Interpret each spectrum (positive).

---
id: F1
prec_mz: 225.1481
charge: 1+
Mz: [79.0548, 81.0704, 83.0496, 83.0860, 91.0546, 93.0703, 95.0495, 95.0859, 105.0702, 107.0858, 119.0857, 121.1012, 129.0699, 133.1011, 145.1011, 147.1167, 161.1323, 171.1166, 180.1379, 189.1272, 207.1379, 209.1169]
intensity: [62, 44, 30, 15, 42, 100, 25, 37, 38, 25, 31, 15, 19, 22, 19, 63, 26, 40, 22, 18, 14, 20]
ann: ["C6H7+", "C6H9+", "C5H7O+", "C6H11+", "C7H7+", "C7H9+", "C6H7O+", "C7H11+", "C8H9+", "C8H11+", "C9H11+", null, "C10H9+", null, "C11H13+", "C11H15+", "C12H17+", "C13H15+", null, "C13H17O+", "C13H19O2+", "C12H17O3+"]
Call: Ion formula C13H21O3+; adduct and structure open. Retention time: 3.9 min.

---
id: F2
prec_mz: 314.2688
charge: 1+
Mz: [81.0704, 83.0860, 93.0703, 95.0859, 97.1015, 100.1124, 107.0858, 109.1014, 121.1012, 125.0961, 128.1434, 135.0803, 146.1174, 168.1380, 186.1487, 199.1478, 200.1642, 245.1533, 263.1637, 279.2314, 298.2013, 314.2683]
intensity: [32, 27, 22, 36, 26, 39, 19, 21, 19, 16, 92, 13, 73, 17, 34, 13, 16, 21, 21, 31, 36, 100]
ann: ["C6H9+", "C6H11+", "C7H9+", "C7H11+", "C7H13+", null, "C8H11+", "C8H13+", null, null, null, "C9H11O+", null, "C10H18NO+", "C10H20NO2+", null, "C11H22NO2+", null, null, "C18H31O2+", null, "C18H36NO3+ (precursor)"]
Call: Ion formula C18H36NO3+; adduct and structure open. Retention time: 3.9 min.

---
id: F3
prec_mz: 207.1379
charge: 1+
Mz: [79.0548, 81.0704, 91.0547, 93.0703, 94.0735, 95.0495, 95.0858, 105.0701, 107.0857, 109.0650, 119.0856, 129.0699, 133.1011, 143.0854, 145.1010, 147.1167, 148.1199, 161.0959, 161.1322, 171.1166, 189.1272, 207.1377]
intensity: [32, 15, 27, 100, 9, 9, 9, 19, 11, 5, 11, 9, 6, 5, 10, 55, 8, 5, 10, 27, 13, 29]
ann: ["C6H7+", "C6H9+", "C7H7+", "C7H9+", null, "C6H7O+", "C7H11+", "C8H9+", "C8H11+", "C7H9O+", "C9H11+", "C10H9+", null, "C11H11+", "C11H13+", "C11H15+", null, "C11H13O+", "C12H17+", "C13H15+", "C13H17O+", "C13H19O2+ (precursor)"]
Call: Ion formula C13H19O2+; adduct and structure open. Retention time: 3.8 min.

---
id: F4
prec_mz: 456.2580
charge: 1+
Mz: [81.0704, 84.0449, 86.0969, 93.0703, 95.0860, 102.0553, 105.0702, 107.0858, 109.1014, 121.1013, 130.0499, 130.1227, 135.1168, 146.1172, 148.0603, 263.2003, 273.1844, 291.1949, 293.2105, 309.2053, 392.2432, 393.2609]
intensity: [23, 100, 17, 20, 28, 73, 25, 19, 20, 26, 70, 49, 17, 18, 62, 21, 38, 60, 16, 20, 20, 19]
ann: ["C6H9+", "C4H6NO+", "C5H12N+", "C7H9+", "C7H11+", "C4H8NO2+", "C8H9+", "C8H11+", "C8H13+", null, "C5H8NO3+", "C7H16NO+", "C10H15+", "C7H16NO2+", "C5H10NO4+", "C17H27O2+", "C18H25O2+", "C18H27O3+", "C18H29O3+", "C18H29O4+", "C22H34NO5+", null]
Call: Ion formula C23H38NO8+; adduct and structure open. Class: Carboxylic acids and derivatives. Retention time: 3.9 min.

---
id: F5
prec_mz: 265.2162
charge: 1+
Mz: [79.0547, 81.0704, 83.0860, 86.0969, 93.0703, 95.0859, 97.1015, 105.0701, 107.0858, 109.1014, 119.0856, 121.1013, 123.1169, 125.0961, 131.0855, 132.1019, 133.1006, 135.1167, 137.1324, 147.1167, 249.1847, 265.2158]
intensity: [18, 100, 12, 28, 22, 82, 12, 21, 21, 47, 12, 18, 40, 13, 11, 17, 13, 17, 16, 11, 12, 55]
ann: ["C6H7+", "C6H9+", "C6H11+", null, "C7H9+", "C7H11+", "C7H13+", "C8H9+", "C8H11+", "C8H13+", "C9H11+", null, "C9H15+", null, "C10H11+", null, null, "C10H15+", "C10H17+", "C11H15+", "C16H25O2+", "C17H29O2+ (precursor)"]
Call: Formula only (level 4): ion C17H29O2+; adduct uncertain. Retention time: 3.9 min.

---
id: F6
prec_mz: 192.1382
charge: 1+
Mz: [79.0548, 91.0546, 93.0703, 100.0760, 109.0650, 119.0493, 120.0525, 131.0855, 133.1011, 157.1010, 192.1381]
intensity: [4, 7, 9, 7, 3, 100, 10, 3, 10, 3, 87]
ann: [null, "C7H7+", null, "C5H10NO+", "C7H9O+", "C8H7O+", null, null, null, null, "C12H18NO+ (precursor)"]
Call: Formula C12H17NO, ion [M+H]+. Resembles DEET (CCN(CC)C(=O)c1cccc(C)c1) but not peak for peak; possibly an isomer. (Benzene and substituted derivatives). Retention time: 3.8 min.

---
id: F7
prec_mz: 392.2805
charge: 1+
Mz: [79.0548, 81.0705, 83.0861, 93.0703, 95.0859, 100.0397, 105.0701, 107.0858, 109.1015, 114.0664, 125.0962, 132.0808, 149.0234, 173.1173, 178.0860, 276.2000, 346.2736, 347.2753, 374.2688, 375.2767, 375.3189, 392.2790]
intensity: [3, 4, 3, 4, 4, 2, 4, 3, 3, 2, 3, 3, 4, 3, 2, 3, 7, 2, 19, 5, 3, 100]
ann: ["C6H7+", "C6H9+", "C6H11+", "C7H9+", "C7H11+", "C4H6NO2+", "C8H9+", "C8H11+", "C8H13+", null, null, "C9H10N+", "C8H5O3+", "C9H17O3+", "C10H12NO2+", null, "C22H36NO2+", null, "C23H36NO3+", "C23H37NO3+•", null, "C23H38NO4+ (precursor)"]
Call: Best ion formula, uncertain: C23H38NO4+. Retention time: 3.8 min.

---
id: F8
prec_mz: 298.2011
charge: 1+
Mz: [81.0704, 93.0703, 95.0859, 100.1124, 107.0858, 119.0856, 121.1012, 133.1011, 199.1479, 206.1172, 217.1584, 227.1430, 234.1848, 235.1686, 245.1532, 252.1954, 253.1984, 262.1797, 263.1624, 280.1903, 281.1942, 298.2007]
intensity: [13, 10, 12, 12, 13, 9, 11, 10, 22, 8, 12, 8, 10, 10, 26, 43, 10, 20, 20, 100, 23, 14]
ann: ["C6H9+", "C7H9+", "C7H11+", "C6H14N+", "C8H11+", "C9H11+", null, null, "C15H19+", null, "C15H21O+", "C16H19O+", "C15H24NO+", null, "C16H21O2+", "C15H26NO2+", null, "C16H24NO2+", null, "C16H26NO3+", null, "C16H28NO4+ (precursor)"]
Call: Ion formula C16H28NO4+; adduct and structure open. Retention time: 3.9 min.

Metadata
Study organism: Homo sapiens
MS platform: Q Exactive
Study design: Soil collected beneath the left hip of two human corpses in a forensic decomposition study was sampled at multiple time points after placement. The design follows soil metabolite changes over days of decomposition, including before and after rupture.
Preparation in this study: Soil swab extracts analysed by LC-MS/MS on a Q Exactive; injection blanks and an extraction blank included.
Time: 14 days since placement
Setting: pine forest
Material: soil beneath corpse left hip
Health: post rupture
Treatment: corpse decomposition
Dataset: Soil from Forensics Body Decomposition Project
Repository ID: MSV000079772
